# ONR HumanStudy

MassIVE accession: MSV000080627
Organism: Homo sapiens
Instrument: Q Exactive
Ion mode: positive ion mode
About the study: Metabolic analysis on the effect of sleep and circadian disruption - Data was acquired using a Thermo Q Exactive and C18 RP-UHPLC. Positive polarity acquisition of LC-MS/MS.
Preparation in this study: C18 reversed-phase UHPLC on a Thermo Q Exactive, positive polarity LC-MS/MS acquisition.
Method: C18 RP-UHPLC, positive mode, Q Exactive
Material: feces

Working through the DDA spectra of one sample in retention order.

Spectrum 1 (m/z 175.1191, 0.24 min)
strong (>30%): 60.056 70.065 [C4H8N+] 112.076 113.071 [C5H9N2O+ (loss of CH6N2O)] 116.071 [C5H10NO2+ (loss of CH5N3)] 159.076 175.119 [C6H15N4O2+ precursor]
medium (5-30%): 114.055 [C5H8NO2+ (loss of CH7N3)] 115.087 [C5H11N2O+ (loss of CH4N2O)] 130.086 130.098 [C5H12N3O+ (loss of CH3NO)] 158.092 [C6H12N3O2+ (loss of NH3)]
weak (<5%): 71.049 71.069 72.081 [C4H10N+] 84.044 84.081 86.060 87.044 97.076 98.060 [C5H8NO+ (loss of CH7N3O)] 114.103 117.055 117.074 129.066 129.102 130.050 131.019 132.021 133.097 140.071 141.066 157.061 157.108 158.081 160.080
Result: [M+H]+ of C6H14N4O2: Arginine, NC(N)=NCCCC(N)C(=O)O. Likely class: Carboxylic acids and derivatives. Confidence 0.92.
Candidates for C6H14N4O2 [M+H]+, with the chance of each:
Arginine, NC(N)=NCCCC(N)C(=O)O: 0.92
something else: 0.08

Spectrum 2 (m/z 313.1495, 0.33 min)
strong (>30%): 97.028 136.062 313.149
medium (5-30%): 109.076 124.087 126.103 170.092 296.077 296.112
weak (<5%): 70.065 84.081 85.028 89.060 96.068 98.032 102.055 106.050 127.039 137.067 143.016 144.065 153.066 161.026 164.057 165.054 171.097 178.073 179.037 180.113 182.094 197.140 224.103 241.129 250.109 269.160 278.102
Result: Not annotated.

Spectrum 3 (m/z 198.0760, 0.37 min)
strong (>30%): 198.076 [C9H12NO4+ precursor]
medium (5-30%): 126.055 [C6H8NO2+ (loss of C3H4O2)]
weak (<5%): 70.065 73.029 74.097 84.044 85.028 [C4H5O2+] 85.065 [C5H9O+] 87.044 [C4H7O2+] 95.049 [C6H7O+] 97.028 [C5H5O2+] 100.076 [C5H10NO+ (loss of C4H2O3)] 109.065 [C7H9O+ (loss of C2H3NO3)] 111.044 112.039 [C5H6NO2+ (loss of C4H6O2)] 114.066 127.040 [C6H7O3+ (loss of C3H5NO)] 127.058 128.951 137.060 [C8H9O2+ (loss of CH3NO2)] 138.064 139.039 [C7H7O3+ (loss of C2H5NO)] 151.039 [C8H7O3+ (loss of CH5NO)] 152.070 [C8H10NO2+ (loss of CH2O2)] 152.082 153.055 [C8H9O3+ (loss of CH3NO)] 165.054 174.989 181.049 [C9H9O4+ (loss of NH3)] 193.003
Result: Composition C9H12NO4+; not identified further. Confidence 1.00.

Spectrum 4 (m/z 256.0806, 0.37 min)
strong (>30%): 85.028 [C4H5O2+] 126.055 [C6H8NO2+] 256.080 [C11H14NO6+ precursor]
medium (5-30%): 84.081 [C5H10N+] 123.055 127.059 130.050 [C5H8NO3+] 131.034 [C5H7O4+] 141.066 160.075 [C10H10NO+ (loss of CH4O5)] 165.054 [C9H9O3+ (loss of C2H5NO3)] 170.044 [C7H8NO4+ (loss of C4H6O2)] 178.086 [C10H12NO2+ (loss of CH2O4)] 237.087 237.123
weak (<5%): 69.070 70.065 87.044 [C4H7O2+] 97.028 97.065 108.044 114.066 123.044 [C7H7O2+] 124.076 [C7H10NO+] 125.071 147.044 150.091 155.081 170.057 179.034 192.101 195.076 224.091 238.107 239.138 240.086
Result: Composition C11H14NO6+; not identified further. Confidence 0.99.
Candidates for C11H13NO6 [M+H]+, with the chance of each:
Diroximel, COC(=O)C=CC(=O)OCCN1C(=O)CCC1=O: 0.34
2-(3-hydroxy-2-methyl-4-oxo-1-pyridinyl)pentanedioic acid, Cc1c(O)c(=O)ccn1C(CCC(=O)O)C(=O)O: 0.20
something else: 0.46

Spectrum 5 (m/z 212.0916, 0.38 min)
strong (>30%): 87.044 [C4H7O2+] 126.055 [C6H8NO2+ (loss of C4H6O2)] 212.091 [C10H14NO4+ precursor]
medium (5-30%): 127.058 167.070 [C9H11O3+ (loss of CH3NO)]
weak (<5%): 55.055 70.065 [C4H8N+] 73.029 85.028 88.047 101.060 110.060 112.039 113.963 121.065 125.060 125.071 128.034 128.951 146.961 149.060 151.039 151.086 153.054 162.055 167.034 172.953 193.097 194.081 195.077
Result: Composition C10H14NO4+; not identified further. Likely class: Pyridines and derivatives. Confidence 0.99.
Candidates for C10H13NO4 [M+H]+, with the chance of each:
4-(3-hydroxy-2-methyl-4-oxo-1-pyridinyl)butanoic acid, Cc1c(O)c(=O)ccn1CCCC(=O)O: 0.27
something else: 0.73
